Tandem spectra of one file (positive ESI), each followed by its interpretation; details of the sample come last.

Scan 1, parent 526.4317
small peaks, <10%: [239.149 [C10H23O6+] 283.175 [C12H27O7+]]
mid-size peaks, 10-40%: [177.112]
big peaks, >40%: [89.060 133.086 327.201 [C14H31O8+ (loss of C13H29N)]]
Annotation: Ion C27H60NO8+, likely [M+NH4]+ of C27H56O8; structure open. Likely class: Organooxygen compounds. RT = 635 s.
Structure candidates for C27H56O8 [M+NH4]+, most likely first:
CCCCCCCCCCCCCOCCOCCOCCOCCOCCOCCOCCO (0.19)
CCCCCCCCCCCC(C)OCCOCCOCCOCCOCCOCCOCCO (in silico) (0.10)
other (0.71)

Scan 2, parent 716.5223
small peaks, <10%: [83.086 [C6H11+] 97.101 [C7H13+] 109.101 [C8H13+] 121.101 [C9H13+] 135.117 [C10H15+] 149.133 [C11H17+] 294.280 [C19H36NO+] 325.274 [C20H37O3+] 503.306]
mid-size peaks, 10-40%: [89.060 95.086 [C7H11+] 133.086]
big peaks, >40%: [575.503 [C37H67O4+ (loss of C2H8NO4P)]]
Annotation: [M+H]+ of PE 34:2, C39H74NO8P (rule-based lipid annotation). Only the total of carbons and double bonds is known. RT = 647 s

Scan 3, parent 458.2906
mid-size peaks, 10-40%: [89.059 99.044 [C5H7O2+] 110.096 [C7H12N+] 121.064 [C8H9O+] 128.107 [C7H14NO+] 133.086 150.091 [C9H12NO+] 154.086 [C8H12NO2+] 165.091 [C10H13O2+] 175.112 [C12H15O+] 315.181]
big peaks, >40%: [98.060 [C5H8NO+] 109.064 [C7H9O+] 398.270 [C25H36NO3+ (loss of C2H4O2)]]
Annotation: Ion formula C27H40NO5+; adduct and structure open. RT = 634 s

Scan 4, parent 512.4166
small peaks, <10%: [87.044 [C4H7O2+] 239.149 [C10H23O6+] 283.176 [C12H27O7+]]
mid-size peaks, 10-40%: [177.112 [C8H17O4+]]
big peaks, >40%: [89.060 [C4H9O2+] 133.086 [C6H13O3+] 327.201 [C14H31O8+ (loss of C12H27N)]]
Annotation: Ion C26H58NO8+, likely [M+NH4]+ of C26H54O8; structure open. Likely class: Organooxygen compounds. RT = 644 s.
Structure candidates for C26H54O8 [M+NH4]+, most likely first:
Dodecylheptaglycol, CCCCCCCCCCCCOCCOCCOCCOCCOCCOCCOCCO (0.30)
CCCCCCCCCCC(C)OCCOCCOCCOCCOCCOCCOCCO (in silico) (0.05)
other (0.65)

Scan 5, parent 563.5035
mid-size peaks, 10-40%: [85.101 [C6H13+] 93.069 [C7H9+] 97.101 [C7H13+] 121.101 [C9H13+] 123.116 [C9H15+] 135.116 [C10H15+] 149.132 [C11H17+] 233.226 [C17H29+] 251.236 [C17H31O+]]
big peaks, >40%: [81.069 [C6H9+] 83.085 [C6H11+] 95.085 [C7H11+] 109.101 [C8H13+] 563.502 [C36H67O4+ precursor]]
Annotation: Ion formula C36H67O4+; adduct and structure open. Likely class: Glycerolipids. RT = 645 s

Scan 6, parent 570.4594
small peaks, <10%: [87.044 [C4H7O2+] 178.115]
mid-size peaks, 10-40%: [90.063 134.089 177.112 [C8H17O4+] 371.228 [C16H35O9+ (loss of C13H29N)] 372.231]
big peaks, >40%: [89.059 [C4H9O2+] 133.085 [C6H13O3+]]
Annotation: Ion C29H64NO9+, likely [M+NH4]+ of C29H60O9; structure open. Likely class: Organooxygen compounds. RT = 638 s.
Structure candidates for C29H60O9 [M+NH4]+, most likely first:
CCCCCCCCCCCC(C)OCCOCCOCCOCCOCCOCCOCCOCCO (0.26)
CCCCCCCCCCCCCOCCOCCOCCOCCOCCOCCOCCOCCO (0.14)
CCCCCCCCCCC(CC)OCCOCCOCCOCCOCCOCCOCCOCCO (in silico) (0.04)
CCCCCCC(CCCCCC)OCCOCCOCCOCCOCCOCCOCCOCCO (in silico) (0.03)
other (0.53)

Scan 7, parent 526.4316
small peaks, <10%: [87.044 [C4H7O2+] 103.039 [C4H7O3+] 239.149 [C10H23O6+] 283.176 [C12H27O7+]]
mid-size peaks, 10-40%: [177.112]
big peaks, >40%: [89.060 133.086 327.201 [C14H31O8+ (loss of C13H29N)]]
Annotation: Ion C27H60NO8+, likely [M+NH4]+ of C27H56O8; structure open. Likely class: Organooxygen compounds. RT = 642 s.
Structure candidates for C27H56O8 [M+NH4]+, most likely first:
CCCCCCCCCCCCCOCCOCCOCCOCCOCCOCCOCCO (0.19)
CCCCCCCCCCCC(C)OCCOCCOCCOCCOCCOCCOCCO (in silico) (0.10)
other (0.71)

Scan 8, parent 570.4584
small peaks, <10%: [87.044 [C4H7O2+]]
mid-size peaks, 10-40%: [103.039 [C4H7O3+] 177.112 [C8H17O4+] 371.228 [C16H35O9+ (loss of C13H29N)]]
big peaks, >40%: [89.060 [C4H9O2+] 133.086 [C6H13O3+]]
Annotation: Ion C29H64NO9+, likely [M+NH4]+ of C29H60O9; structure open. Likely class: Organooxygen compounds. RT = 642 s.
Structure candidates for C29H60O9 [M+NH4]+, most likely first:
CCCCCCCCCCCC(C)OCCOCCOCCOCCOCCOCCOCCOCCO (0.26)
CCCCCCCCCCCCCOCCOCCOCCOCCOCCOCCOCCOCCO (0.14)
CCCCCCCCCCC(CC)OCCOCCOCCOCCOCCOCCOCCOCCO (in silico) (0.04)
CCCCCCC(CCCCCC)OCCOCCOCCOCCOCCOCCOCCOCCO (in silico) (0.03)
other (0.53)

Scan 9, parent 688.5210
small peaks, <10%: [688.519 [C34H74NO12+ precursor]]
mid-size peaks, 10-40%: [87.044 [C4H7O2+] 177.112 [C8H17O4+] 503.306 [C22H47O12+ (loss of C12H27N)]]
big peaks, >40%: [89.060 [C4H9O2+] 133.086 [C6H13O3+]]
Annotation: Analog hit: Polidocanol | CCCCCCCCCCCCOCCOCCOCCOCCOCCOCCOCCOCCOCCO | [M+NH4]+ | delta +88.0524 | +C4H8O2. Formula C34H70O12, [M+NH4]+. The scaffold is a hypothesis. RT = 644 s

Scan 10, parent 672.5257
small peaks, <10%: [87.044 [C4H7O2+] 672.523 [C34H74NO11+ precursor]]
mid-size peaks, 10-40%: [177.112 [C8H17O4+] 459.279 [C20H43O11+]]
big peaks, >40%: [89.060 [C4H9O2+] 133.086 [C6H13O3+]]
Annotation: Ion C34H74NO11+, likely [M+NH4]+ of C34H70O11; structure open. Likely class: Organooxygen compounds. RT = 645 s.
Structure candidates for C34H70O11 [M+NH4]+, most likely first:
CCCCCCCCCCCCCCOCCOCCOCCOCCOCCOCCOCCOCCOCCOCCO (0.28)
CCCCCCCCCCCCC(C)OCCOCCOCCOCCOCCOCCOCCOCCOCCOCCO (in silico) (0.05)
other (0.67)

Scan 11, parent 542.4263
small peaks, <10%: [71.085 [C5H11+] 85.101 [C6H13+] 87.044 [C4H7O2+] 283.176 [C12H27O7+] 327.202 [C14H31O8+] 542.426 [C27H60NO9+ precursor]]
mid-size peaks, 10-40%: [177.112 [C8H17O4+] 371.229 [C16H35O9+ (loss of C11H25N)]]
big peaks, >40%: [89.059 [C4H9O2+] 133.086 [C6H13O3+]]
Annotation: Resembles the [M+NH4]+ spectrum of Polidocanol (CCCCCCCCCCCCOCCOCCOCCOCCOCCOCCOCCOCCOCCO, m/z 600.4681); the precursor differs by -C3H6O. Likely C27H56O9, observed as [M+NH4]+. The link is tentative. RT = 637 s

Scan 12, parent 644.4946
small peaks, <10%: [87.044 [C4H7O2+]]
mid-size peaks, 10-40%: [177.112 [C8H17O4+] 459.280 [C20H43O11+ (loss of C12H27N)]]
big peaks, >40%: [89.060 [C4H9O2+] 133.086 [C6H13O3+]]
Annotation: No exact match. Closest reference: Polidocanol, CCCCCCCCCCCCOCCOCCOCCOCCOCCOCCOCCOCCOCCO ([M+NH4]+ 600.4681), shifted by +44.0262 (+C2H4O). Formula C32H66O11, [M+NH4]+. The scaffold is a hypothesis. RT = 641 s

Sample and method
Sample origin: Burkholderia
Mass spectrometer: Orbitrap ID-X
Extract: butanol
Medium: M9
Method: Orbitrap ID-X LC-MS/MS
Project: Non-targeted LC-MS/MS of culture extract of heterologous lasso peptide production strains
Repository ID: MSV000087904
